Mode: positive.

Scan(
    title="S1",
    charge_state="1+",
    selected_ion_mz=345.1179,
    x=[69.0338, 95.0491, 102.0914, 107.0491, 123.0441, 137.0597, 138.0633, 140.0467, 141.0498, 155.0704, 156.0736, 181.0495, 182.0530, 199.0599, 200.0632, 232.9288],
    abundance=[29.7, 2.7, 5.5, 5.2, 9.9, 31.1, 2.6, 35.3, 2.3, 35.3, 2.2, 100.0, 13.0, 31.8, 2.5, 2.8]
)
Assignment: C15H21O9+; most likely C15H20O9 as [M+H]+. No structure assigned. Estimated probability 0.96. Retention 65 s.

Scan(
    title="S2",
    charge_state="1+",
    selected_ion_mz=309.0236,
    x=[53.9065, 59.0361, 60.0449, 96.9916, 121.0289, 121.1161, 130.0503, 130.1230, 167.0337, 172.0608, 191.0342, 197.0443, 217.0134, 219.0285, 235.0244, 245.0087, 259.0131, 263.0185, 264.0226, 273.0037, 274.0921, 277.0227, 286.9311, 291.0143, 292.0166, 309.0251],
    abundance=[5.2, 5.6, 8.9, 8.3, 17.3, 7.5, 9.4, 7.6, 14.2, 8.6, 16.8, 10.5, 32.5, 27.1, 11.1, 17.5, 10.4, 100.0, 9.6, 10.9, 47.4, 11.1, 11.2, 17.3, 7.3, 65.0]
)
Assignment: The ion is C13H9O9+. Estimated probability 0.98. Retention 68 s.

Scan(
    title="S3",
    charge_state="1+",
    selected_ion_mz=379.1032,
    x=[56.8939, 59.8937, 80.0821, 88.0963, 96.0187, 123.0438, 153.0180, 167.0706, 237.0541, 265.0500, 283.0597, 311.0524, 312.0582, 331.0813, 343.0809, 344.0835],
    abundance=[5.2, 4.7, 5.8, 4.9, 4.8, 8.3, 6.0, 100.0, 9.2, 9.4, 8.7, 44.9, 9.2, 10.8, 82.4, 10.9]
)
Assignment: C18H19O9+; most likely C18H18O9 as [M+H]+. No structure assigned. Estimated probability 0.96. Retention 85 s.

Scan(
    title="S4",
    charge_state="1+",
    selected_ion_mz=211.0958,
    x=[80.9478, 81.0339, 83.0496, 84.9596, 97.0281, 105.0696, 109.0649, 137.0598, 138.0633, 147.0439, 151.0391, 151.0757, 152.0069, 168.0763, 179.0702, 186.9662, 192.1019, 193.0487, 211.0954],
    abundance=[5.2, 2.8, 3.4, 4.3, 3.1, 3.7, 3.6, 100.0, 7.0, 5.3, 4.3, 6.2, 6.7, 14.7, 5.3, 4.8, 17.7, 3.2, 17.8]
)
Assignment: The ion is C11H15O4+. Estimated probability 1.00. Retention 76 s.

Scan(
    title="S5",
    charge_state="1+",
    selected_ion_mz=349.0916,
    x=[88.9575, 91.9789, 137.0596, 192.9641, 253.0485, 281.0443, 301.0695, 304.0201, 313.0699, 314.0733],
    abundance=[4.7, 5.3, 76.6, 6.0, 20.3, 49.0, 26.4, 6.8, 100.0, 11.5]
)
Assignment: C17H17O8+; most likely C17H16O8 as [M+H]+. No structure assigned. Estimated probability 0.98. Retention 84 s.

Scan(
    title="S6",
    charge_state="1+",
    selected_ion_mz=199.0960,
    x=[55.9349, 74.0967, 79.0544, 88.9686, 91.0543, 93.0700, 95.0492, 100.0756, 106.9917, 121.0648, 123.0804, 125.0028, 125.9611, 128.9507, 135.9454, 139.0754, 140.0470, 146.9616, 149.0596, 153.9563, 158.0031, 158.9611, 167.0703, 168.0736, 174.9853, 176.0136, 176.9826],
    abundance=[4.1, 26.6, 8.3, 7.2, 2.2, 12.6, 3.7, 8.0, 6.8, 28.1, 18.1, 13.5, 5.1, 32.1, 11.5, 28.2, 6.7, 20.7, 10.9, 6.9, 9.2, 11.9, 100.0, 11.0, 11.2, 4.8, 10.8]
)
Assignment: C10H15O4+; most likely C10H14O4 as [M+H]+. No structure assigned. Estimated probability 0.98. Retention 86 s.

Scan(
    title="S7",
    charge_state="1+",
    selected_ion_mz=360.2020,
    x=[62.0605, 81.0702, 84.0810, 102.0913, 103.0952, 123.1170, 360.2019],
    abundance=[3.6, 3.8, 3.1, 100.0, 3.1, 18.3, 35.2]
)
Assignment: C17H30NO7+; most likely C17H29NO7 as [M+H]+. No structure assigned. Estimated probability 0.92. Retention 77 s.
Structure candidates for C17H29NO7 [M+H]+, most likely first: CC1(C)CC(OC(=O)CC(CC(=O)O)C(=O)O)CC(C)(C)N1CCO (in silico) 0.13; other 0.87

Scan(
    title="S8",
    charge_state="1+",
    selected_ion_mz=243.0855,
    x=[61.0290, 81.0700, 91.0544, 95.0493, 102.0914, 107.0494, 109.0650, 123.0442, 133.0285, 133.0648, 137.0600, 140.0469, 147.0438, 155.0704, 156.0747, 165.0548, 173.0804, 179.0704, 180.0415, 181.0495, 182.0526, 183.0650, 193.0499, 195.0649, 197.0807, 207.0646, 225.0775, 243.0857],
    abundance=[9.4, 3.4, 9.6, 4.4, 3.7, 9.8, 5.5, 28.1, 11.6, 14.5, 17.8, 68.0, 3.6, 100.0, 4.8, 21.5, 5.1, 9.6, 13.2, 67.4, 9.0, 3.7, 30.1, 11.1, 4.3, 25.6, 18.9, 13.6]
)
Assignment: C11H15O6+; most likely C11H14O6 as [M+H]+. No structure assigned. Class: Organooxygen compounds. Estimated probability 0.98. Retention 70 s.
Structure candidates for C11H14O6 [M+H]+, most likely first: 2,3-dihydroxy-1-(4-hydroxy-3,5-dimethoxyphenyl)propan-1-one, COc1cc(C(=O)C(O)CO)cc(OC)c1O 0.48; methyl 2-hydroxy-2-(4-hydroxy-3,5-dimethoxyphenyl)acetate, COC(=O)C(O)c1cc(OC)c(O)c(OC)c1 0.04; other 0.48

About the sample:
Species: Mus musculus
Acquired on: Q Exactive
Study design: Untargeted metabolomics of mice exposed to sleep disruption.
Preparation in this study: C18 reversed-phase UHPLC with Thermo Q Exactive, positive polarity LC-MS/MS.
Strain: C57BL/6N
Treatment: sleep disruption (group not specified)
Method: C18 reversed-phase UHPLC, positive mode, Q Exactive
Data set: ONR MouseStudy
Tags: Sleep disruption
